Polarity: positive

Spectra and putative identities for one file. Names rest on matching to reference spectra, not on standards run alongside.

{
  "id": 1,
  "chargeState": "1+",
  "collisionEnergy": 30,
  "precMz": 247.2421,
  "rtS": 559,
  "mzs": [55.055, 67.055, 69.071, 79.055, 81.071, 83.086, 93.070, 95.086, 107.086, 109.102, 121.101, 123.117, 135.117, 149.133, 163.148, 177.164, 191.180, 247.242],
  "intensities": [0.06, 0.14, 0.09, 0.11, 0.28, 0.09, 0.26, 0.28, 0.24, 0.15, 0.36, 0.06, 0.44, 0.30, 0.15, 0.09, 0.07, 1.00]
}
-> Peaks explained: 149.133 C11H17+, 135.117 C10H15+, 121.101 C9H13+, 81.071 C6H9+. Ion formula C18H31+; adduct and structure open.

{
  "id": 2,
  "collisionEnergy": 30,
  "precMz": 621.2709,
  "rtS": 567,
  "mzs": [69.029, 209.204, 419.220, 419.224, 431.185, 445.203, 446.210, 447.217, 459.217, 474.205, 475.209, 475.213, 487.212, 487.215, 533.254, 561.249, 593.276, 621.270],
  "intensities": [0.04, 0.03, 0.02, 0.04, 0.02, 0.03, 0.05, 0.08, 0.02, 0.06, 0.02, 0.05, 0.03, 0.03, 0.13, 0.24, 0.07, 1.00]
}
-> Unassigned.

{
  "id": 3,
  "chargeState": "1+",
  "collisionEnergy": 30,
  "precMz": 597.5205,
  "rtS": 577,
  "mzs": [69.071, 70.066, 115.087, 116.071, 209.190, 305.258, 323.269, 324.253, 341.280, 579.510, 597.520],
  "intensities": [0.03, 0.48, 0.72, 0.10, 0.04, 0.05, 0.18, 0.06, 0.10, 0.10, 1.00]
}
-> Assigned ions: 209.190 C14H25O+, 116.071 C5H10NO2+, 115.087 C5H11N2O+, 70.066 C4H8N+. Ion formula C35H69N2O5+; adduct and structure open. Likely class: Carboxylic acids and derivatives.

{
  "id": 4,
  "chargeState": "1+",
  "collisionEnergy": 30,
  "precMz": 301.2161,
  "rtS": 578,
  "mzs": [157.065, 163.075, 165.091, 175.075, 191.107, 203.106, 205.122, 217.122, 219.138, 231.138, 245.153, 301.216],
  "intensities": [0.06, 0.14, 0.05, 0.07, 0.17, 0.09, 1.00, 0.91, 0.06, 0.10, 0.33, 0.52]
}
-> Fragment formulas: 217.122 C14H17O2+, 205.122 C13H17O2+. Ion formula C20H29O2+; adduct and structure open. Likely class: Prenol lipids.
Possible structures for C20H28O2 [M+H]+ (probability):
  Sugiol, CC(C)c1cc2c(cc1O)C1(C)CCCC(C)(C)C1CC2=O (0.06)
  CC(C)c1cc2c3c(c1O)OC1CCC(C)(C)C(CC2)C31C (0.04)
  none of these (0.90)

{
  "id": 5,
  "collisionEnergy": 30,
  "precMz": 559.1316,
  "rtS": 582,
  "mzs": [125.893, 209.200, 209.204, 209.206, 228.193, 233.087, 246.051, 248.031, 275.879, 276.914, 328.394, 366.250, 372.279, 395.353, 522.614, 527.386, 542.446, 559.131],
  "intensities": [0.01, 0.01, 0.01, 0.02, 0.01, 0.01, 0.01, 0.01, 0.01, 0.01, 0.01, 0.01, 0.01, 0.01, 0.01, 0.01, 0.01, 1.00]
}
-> No confident match or formula.

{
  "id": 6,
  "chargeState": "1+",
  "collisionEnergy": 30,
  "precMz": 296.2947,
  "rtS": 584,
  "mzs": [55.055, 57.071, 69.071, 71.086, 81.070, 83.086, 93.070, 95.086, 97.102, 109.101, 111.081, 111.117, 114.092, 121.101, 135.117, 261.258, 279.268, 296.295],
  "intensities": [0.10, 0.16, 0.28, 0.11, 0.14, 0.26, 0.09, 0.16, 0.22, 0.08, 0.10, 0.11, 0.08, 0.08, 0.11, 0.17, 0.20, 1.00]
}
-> Peaks explained: 97.102 C7H13+, 83.086 C6H11+, 69.071 C5H9+. Ion formula C19H38NO+; adduct and structure open. Likely class: Fatty Acyls.

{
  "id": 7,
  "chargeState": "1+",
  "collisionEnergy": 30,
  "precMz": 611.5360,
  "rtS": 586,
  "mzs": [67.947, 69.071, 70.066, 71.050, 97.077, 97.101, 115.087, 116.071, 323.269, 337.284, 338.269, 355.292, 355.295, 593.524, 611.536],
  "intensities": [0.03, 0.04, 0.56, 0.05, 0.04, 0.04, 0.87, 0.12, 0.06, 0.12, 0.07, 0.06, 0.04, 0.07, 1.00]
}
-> Peaks explained: 338.269 C20H36NO3+, 116.071 C5H10NO2+, 115.087 C5H11N2O+, 70.066 C4H8N+. C36H71N2O5+; most likely C36H70N2O5 as [M+H]+. No structure assigned. Likely class: Carboxylic acids and derivatives.
Possible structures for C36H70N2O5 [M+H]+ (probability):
  CCCCCCCCCCCCCCCC(=O)OC(CCCCCCC)CCCCCCC(=O)NC(CCCN)C(=O)O (0.09)
  CCCCCCCCCCCCCCCC(=O)OC(CCCCCCCCCCCC)CC(=O)NC(CCCN)C(=O)O (in silico) (0.06)
  none of these (0.85)

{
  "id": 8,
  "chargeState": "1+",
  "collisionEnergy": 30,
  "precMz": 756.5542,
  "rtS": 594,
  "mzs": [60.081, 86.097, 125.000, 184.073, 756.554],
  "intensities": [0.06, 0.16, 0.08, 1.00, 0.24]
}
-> Fragment formulas: 184.073 C5H15NO4P+, 125.000 C2H6O4P+, 86.097 C5H12N+, 60.081 C3H10N+. [M+H]+ of PC 34:3, C42H78NO8P (rule-based lipid annotation).

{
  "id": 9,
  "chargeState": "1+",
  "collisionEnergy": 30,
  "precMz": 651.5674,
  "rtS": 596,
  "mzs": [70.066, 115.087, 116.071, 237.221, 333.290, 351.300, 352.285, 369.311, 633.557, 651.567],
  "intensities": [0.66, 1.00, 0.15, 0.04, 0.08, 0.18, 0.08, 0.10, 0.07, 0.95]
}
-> Main product ions: 369.311 C21H41N2O3+, 116.071 C5H10NO2+, 115.087 C5H11N2O+, 70.066 C4H8N+. C39H75N2O5+; most likely C39H74N2O5 as [M+H]+. No structure assigned. Likely class: Carboxylic acids and derivatives.
Possible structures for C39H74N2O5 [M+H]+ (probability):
  CCCCCCCCC=CCCCCCCCC(=O)OC(CCCCCCCCCCCCC)CC(=O)NC(CCCN)C(=O)O (in silico) (0.12)
  CCCCCCCCC=CCCCCCCCC(=O)OC(CCCCCCCC)CCCCCCC(=O)NC(CCCN)C(=O)O (0.08)
  CCCCCCC=CCCCCCCCC(=O)OC(CCCCCCCCC)CCCCCCCC(=O)NC(CCCN)C(=O)O (0.05)
  none of these (0.75)

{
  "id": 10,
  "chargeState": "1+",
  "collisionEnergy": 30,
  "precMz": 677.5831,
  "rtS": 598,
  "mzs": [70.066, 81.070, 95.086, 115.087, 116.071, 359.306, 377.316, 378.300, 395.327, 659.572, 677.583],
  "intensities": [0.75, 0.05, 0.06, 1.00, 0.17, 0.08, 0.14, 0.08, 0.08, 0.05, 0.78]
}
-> Fragments: 115.087 C5H11N2O+, 70.066 C4H8N+. Ion formula C41H77N2O5+; adduct and structure open.

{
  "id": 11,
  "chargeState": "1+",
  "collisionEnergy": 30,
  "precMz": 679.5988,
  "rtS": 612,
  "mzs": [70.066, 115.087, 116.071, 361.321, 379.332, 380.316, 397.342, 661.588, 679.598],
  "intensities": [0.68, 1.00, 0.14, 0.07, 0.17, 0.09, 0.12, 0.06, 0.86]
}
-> Assigned ions: 116.071 C5H10NO2+, 115.087 C5H11N2O+, 70.066 C4H8N+. C41H79N2O5+; most likely C41H78N2O5 as [M+H]+. No structure assigned. Likely class: Carboxylic acids and derivatives.
Possible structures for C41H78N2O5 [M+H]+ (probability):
  CCCCCCCCC=CCCCCCCCC(=O)OC(CCCCCCCCCCCCCCC)CC(=O)NC(CCCN)C(=O)O (in silico) (0.13)
  CCCCCCCCC=CCCCCCCCC(=O)OC(CCCCCCCCC)CCCCCCCC(=O)NC(CCCN)C(=O)O (0.06)
  CCCCCCCCC=CCCCCCCCC(=O)OC(CCCCCC)CCCCCCCCCCC(=O)NC(CCCN)C(=O)O (in silico) (0.03)
  none of these (0.78)

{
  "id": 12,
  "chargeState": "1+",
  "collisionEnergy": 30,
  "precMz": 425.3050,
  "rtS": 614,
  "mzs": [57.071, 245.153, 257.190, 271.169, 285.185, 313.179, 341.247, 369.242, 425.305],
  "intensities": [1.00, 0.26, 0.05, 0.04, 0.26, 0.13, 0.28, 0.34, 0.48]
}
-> Main product ions: 245.153 C16H21O2+, 57.071 C4H9+. Ion formula C28H41O3+; adduct and structure open.

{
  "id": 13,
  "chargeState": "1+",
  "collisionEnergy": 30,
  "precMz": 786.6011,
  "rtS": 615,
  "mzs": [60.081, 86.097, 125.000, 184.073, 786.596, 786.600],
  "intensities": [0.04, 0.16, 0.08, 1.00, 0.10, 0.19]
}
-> Peaks explained: 184.073 C5H15NO4P+, 125.000 C2H6O4P+, 86.097 C5H12N+. Lipid: PC 36:2 (C44H84NO8P, [M+H]+).

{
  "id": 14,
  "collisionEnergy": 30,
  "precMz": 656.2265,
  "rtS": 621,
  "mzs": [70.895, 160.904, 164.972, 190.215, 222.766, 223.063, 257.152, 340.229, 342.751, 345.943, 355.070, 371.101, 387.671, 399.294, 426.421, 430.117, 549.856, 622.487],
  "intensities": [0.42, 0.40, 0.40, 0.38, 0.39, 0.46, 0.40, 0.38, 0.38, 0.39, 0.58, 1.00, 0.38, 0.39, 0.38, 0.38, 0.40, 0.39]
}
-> No annotation.

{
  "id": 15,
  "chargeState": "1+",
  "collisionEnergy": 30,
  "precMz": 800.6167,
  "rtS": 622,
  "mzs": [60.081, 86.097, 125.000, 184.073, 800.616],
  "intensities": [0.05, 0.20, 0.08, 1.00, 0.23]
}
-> Fragment formulas: 184.073 C5H15NO4P+, 86.097 C5H12N+. Ion formula C45H87NO8P+; adduct and structure open. Likely class: Glycerophospholipids.

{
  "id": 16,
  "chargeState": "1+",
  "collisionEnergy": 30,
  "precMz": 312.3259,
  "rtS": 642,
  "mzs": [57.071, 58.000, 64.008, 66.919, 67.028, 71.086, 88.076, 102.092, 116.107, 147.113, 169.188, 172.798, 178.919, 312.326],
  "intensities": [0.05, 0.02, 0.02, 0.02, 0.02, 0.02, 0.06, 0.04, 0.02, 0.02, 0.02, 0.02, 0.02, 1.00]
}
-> Peaks explained: 102.092 C5H12NO+, 88.076 C4H10NO+, 57.071 C4H9+. C20H42NO+; most likely C20H41NO as [M+H]+. No structure assigned.
Possible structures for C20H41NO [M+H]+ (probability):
  4-hexadecylmorpholine, CCCCCCCCCCCCCCCCN1CCOCC1 (0.30)
  Icosanamide, CCCCCCCCCCCCCCCCCCCC(N)=O (0.24)
  none of these (0.46)

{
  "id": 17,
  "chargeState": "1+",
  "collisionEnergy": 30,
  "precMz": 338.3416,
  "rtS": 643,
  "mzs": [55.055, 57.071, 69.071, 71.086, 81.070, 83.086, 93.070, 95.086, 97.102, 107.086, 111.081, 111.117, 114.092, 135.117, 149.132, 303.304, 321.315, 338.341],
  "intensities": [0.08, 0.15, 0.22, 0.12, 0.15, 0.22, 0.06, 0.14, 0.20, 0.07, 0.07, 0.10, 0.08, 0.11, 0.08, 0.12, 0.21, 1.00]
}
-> Fragments: 97.102 C7H13+, 95.086 C7H11+, 83.086 C6H11+, 81.070 C6H9+, 69.071 C5H9+, 57.071 C4H9+. Ion formula C22H44NO+; adduct and structure open. Likely class: Fatty Acyls.

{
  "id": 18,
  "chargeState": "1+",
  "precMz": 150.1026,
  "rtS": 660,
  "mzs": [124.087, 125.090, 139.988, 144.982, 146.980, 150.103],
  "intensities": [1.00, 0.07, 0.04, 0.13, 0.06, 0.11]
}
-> Ion formula C8H12N3+; adduct and structure open.

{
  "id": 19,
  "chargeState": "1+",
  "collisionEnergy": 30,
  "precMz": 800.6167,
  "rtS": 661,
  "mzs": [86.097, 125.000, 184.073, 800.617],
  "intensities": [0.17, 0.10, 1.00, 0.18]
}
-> Fragments: 184.073 C5H15NO4P+, 125.000 C2H6O4P+, 86.097 C5H12N+. Ion formula C45H87NO8P+; adduct and structure open. Likely class: Glycerophospholipids.

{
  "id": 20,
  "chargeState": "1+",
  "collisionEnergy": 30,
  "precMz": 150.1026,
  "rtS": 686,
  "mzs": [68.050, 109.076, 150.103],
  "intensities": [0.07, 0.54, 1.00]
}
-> Peaks explained: 109.076 C6H9N2+, 68.050 C4H6N+. Ion formula C8H12N3+; adduct and structure open. Likely class: Azoles.

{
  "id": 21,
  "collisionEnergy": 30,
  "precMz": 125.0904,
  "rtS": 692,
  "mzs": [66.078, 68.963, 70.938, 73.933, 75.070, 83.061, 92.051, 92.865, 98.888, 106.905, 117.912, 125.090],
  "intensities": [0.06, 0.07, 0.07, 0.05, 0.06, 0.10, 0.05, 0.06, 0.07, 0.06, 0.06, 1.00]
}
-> Unknown.

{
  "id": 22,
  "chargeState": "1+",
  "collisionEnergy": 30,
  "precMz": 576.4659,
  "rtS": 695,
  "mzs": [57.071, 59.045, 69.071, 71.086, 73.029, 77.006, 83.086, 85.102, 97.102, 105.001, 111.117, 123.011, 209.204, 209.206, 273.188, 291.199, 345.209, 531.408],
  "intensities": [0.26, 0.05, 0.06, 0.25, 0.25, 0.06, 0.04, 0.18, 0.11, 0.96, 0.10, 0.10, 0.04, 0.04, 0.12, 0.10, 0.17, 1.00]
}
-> Assigned ions: 531.408 C30H59O5S+, 105.001 C3H5O2S+, 85.102 C6H13+, 73.029 C3H5O2+, 71.086 C5H11+, 57.071 C4H9+. C32H66NO5S+; most likely C32H62O5S as [M+NH4]+. No structure assigned. Likely class: Carboxylic acids and derivatives.

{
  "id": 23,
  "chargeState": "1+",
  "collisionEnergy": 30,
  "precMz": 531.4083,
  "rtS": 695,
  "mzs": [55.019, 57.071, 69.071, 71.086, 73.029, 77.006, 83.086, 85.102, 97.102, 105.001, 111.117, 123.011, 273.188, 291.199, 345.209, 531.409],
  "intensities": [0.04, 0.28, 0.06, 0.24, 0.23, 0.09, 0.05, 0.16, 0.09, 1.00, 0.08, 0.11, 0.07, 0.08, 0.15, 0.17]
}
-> Fragment formulas: 105.001 C3H5O2S+, 73.029 C3H5O2+, 71.086 C5H11+. C30H58O5S, [M+H]+: CCCCCCCCCCCCOC(=O)CCSCCC(=O)OCCCCCCC(O)CCCCC or an isomer (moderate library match). Chain, branch and double-bond positions are not determined. Belongs to Organic acids and derivatives > Carboxylic acids and derivatives. Co-elutes with 22, which gives this ion as a fragment: possibly formed in the source.

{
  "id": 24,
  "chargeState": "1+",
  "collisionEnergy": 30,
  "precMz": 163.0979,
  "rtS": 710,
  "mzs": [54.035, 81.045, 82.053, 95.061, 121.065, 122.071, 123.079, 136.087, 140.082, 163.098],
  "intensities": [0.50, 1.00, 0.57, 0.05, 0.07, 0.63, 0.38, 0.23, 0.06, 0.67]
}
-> Assigned ions: 136.087 C7H10N3+, 122.071 C6H8N3+, 95.061 C5H7N2+, 81.045 C4H5N2+, 54.035 C3H4N+. Ion formula C8H11N4+; adduct and structure open.
